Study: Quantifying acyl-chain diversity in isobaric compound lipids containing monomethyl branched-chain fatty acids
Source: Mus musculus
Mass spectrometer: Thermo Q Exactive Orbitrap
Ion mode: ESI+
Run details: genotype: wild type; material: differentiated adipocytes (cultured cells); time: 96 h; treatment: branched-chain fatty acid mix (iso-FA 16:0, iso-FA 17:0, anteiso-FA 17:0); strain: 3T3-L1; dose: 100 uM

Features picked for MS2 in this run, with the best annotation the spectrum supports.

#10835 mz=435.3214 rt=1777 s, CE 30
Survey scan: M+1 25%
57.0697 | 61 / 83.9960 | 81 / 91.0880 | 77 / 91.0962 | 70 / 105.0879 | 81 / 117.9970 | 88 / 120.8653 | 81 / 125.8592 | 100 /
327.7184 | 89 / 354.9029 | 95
Unassigned.

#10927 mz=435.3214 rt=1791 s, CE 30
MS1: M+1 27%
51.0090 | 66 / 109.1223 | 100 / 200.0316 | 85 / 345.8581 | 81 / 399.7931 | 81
Unknown.

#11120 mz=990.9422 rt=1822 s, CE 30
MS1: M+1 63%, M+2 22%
71.0856 | 36 C5H11+ / 81.0696 | 50 C6H9+ / 92.0106 | 100 / 95.0855 | 51 C7H11+ / 364.3963 | 29 / 482.1273 | 31 / 577.5183 | 75 C37H69O4+ / 605.5527 | 37 /
691.6552 | 66 / 717.6695 | 59
[M+NH4]+ of TG 60:1, C63H120O6 (rule-based lipid annotation).

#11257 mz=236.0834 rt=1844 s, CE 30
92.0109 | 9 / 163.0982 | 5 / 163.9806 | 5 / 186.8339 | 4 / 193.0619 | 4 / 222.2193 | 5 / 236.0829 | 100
Unknown.

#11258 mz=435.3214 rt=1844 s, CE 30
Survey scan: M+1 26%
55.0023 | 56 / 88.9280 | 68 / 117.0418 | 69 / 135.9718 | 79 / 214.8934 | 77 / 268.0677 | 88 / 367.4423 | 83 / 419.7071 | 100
Unassigned.

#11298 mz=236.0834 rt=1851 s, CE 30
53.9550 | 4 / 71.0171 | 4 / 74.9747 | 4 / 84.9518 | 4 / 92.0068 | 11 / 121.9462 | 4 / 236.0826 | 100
Unknown.

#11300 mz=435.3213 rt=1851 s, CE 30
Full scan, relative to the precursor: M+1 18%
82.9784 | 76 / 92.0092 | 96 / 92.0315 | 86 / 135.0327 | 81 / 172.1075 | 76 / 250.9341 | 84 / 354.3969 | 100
No annotation.

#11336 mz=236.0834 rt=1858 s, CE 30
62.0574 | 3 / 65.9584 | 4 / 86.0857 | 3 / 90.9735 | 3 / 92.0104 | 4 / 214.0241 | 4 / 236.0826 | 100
No confident match or formula.

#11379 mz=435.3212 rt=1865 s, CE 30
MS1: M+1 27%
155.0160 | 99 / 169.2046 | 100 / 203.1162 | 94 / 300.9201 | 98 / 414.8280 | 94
Unknown.

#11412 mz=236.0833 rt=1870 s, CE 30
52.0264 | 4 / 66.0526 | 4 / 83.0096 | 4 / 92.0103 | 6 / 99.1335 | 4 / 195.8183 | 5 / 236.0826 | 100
Unassigned.

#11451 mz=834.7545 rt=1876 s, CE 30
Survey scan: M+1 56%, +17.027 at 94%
67.0543 | 60 C5H7+ / 69.0696 | 40 C5H9+ / 81.0696 | 61 C6H9+ / 83.0854 | 74 C6H11+ / 102.1273 | 55 / 355.3258 | 49 / 533.1945 | 48 / 563.5033 | 100 C36H67O4+
Composition C52H100NO6+; not identified further. Likely class: Glycerolipids.
